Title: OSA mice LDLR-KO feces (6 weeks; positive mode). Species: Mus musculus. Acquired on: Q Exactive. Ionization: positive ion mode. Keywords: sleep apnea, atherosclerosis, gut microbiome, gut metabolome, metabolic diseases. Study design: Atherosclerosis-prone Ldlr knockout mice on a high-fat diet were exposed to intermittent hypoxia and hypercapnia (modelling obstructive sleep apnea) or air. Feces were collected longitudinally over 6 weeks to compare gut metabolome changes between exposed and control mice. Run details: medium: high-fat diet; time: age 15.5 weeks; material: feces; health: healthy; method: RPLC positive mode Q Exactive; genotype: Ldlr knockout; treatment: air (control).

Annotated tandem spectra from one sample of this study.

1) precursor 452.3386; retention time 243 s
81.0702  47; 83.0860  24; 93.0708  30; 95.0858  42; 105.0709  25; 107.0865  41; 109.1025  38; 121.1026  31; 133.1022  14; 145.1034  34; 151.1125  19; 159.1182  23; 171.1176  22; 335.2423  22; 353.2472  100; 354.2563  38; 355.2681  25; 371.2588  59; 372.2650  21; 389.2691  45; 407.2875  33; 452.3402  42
Tentative composition C26H46NO5+.
Annotated peaks: 452.3402 precursor; 389.2691 C24H37O4+ (C2H9NO lost); 371.2588 C24H35O3+ (C2H11NO2 lost); 354.2563 C24H34O2+•; 353.2472 C24H33O2+ (C2H13NO3 lost); 171.1176 C13H15+; 151.1125 C10H15O+; 133.1022 C10H13+; 107.0865 C8H11+; 105.0709 C8H9+; 95.0858 C7H11+; 93.0708 C7H9+; 83.0860 C6H11+; 81.0702 C6H9+

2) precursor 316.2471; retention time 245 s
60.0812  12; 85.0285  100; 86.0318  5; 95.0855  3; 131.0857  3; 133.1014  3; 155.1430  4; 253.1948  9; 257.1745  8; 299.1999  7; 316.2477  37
Fragments are those of a acylcarnitine. Mass fits CAR 10:0, C17H33NO4, as [M+H]+.
Annotated peaks: 316.2477 precursor; 257.1745 C14H25O4+ (C3H9N lost); 155.1430 C10H19O+; 85.0285 C4H5O2+; 60.0812 C3H10N+

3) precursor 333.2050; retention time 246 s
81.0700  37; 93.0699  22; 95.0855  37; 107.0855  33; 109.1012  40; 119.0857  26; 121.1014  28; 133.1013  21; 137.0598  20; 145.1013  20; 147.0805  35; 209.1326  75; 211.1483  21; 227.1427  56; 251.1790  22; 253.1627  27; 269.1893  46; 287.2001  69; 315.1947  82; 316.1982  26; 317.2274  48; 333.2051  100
Ion formula C20H29O4+; adduct and structure open.
Annotated peaks: 333.2051 precursor; 315.1947 C20H27O3+ (H2O lost); 287.2001 C19H27O2+ (CH2O2 lost); 269.1893 C19H25O+ (CH2O2 + H2O lost); 251.1790 C19H23+ (CH6O4 lost); 227.1427 C16H19O+; 211.1483 C16H19+; 147.0805 C10H11O+; 145.1013 C11H13+; 137.0598 C8H9O2+; 133.1013 C10H13+; 121.1014 C9H13+; 119.0857 C9H11+; 109.1012 C8H13+; 107.0855 C8H11+; 95.0855 C7H11+; 93.0699 C7H9+; 81.0700 C6H9+

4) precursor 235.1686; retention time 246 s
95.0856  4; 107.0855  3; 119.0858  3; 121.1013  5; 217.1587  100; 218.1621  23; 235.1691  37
Ion formula C15H23O2+; adduct and structure open.
Annotated peaks: 235.1691 precursor; 217.1587 C15H21O+ (H2O lost); 121.1013 C9H13+

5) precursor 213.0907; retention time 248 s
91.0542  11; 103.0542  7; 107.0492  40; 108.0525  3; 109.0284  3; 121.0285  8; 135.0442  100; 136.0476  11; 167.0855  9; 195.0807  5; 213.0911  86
Ion formula C14H13O2+; adduct and structure open. Likely class: Stilbenes.
Annotated peaks: 213.0911 precursor; 195.0807 C14H11O+ (H2O lost); 167.0855 C13H11+ (CH2O2 lost); 135.0442 C8H7O2+ (C6H6 lost); 121.0285 C7H5O2+ (C7H8 lost); 107.0492 C7H7O+; 103.0542 C8H7+; 91.0542 C7H7+

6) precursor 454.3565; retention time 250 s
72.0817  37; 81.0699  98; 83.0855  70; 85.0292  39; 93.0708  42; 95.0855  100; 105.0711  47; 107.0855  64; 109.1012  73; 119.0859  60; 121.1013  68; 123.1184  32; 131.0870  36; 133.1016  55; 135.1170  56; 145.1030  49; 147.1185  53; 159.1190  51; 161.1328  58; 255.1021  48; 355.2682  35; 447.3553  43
Ion formula C26H48NO5+; adduct and structure open.
Annotated peaks: 161.1328 C12H17+; 135.1170 C10H15+; 133.1016 C10H13+; 121.1013 C9H13+; 119.0859 C9H11+; 109.1012 C8H13+; 107.0855 C8H11+; 95.0855 C7H11+; 93.0708 C7H9+; 85.0292 C4H5O2+; 83.0855 C6H11+; 81.0699 C6H9+

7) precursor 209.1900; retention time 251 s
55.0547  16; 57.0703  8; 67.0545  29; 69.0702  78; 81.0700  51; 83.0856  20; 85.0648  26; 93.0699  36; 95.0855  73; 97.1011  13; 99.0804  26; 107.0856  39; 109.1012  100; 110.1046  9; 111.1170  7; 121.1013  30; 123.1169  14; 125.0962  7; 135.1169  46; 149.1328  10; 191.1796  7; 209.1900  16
Ion formula C14H25O+; adduct and structure open. Likely class: Fatty Acyls.
Annotated peaks: 209.1900 precursor; 191.1796 C14H23+ (H2O lost); 149.1328 C11H17+ (C3H8O lost); 135.1169 C10H15+ (C4H10O lost); 125.0962 C8H13O+ (C6H12 lost); 123.1169 C9H15+ (C5H10O lost); 121.1013 C9H13+ (C5H12O lost); 111.1170 C8H15+ (C6H10O lost); 109.1012 C8H13+; 107.0856 C8H11+; 99.0804 C6H11O+; 97.1011 C7H13+; 95.0855 C7H11+; 93.0699 C7H9+; 85.0648 C5H9O+; 83.0856 C6H11+; 81.0700 C6H9+; 69.0702 C5H9+; 67.0545 C5H7+; 57.0703 C4H9+; 55.0547 C4H7+

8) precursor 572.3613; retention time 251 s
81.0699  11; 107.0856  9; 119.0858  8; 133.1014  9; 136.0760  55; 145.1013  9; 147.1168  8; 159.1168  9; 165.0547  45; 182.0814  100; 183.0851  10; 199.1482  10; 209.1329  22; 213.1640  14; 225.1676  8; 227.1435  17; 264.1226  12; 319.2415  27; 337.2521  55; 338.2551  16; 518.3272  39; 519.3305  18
Likely formula C33H49NO7 ([M+H]+, ion C33H50NO7+). Likely class: Steroids and steroid derivatives.
Annotated peaks: 518.3272 C33H44NO4+ (3 H2O lost); 337.2521 C24H33O+; 319.2415 C24H31+; 264.1226 C14H18NO4+; 227.1435 C16H19O+; 213.1640 C16H21+; 209.1329 C16H17+; 199.1482 C15H19+; 182.0814 C9H12NO3+; 165.0547 C9H9O3+; 159.1168 C12H15+; 147.1168 C11H15+; 145.1013 C11H13+; 136.0760 C8H10NO+; 133.1014 C10H13+; 119.0858 C9H11+; 107.0856 C8H11+; 81.0699 C6H9+
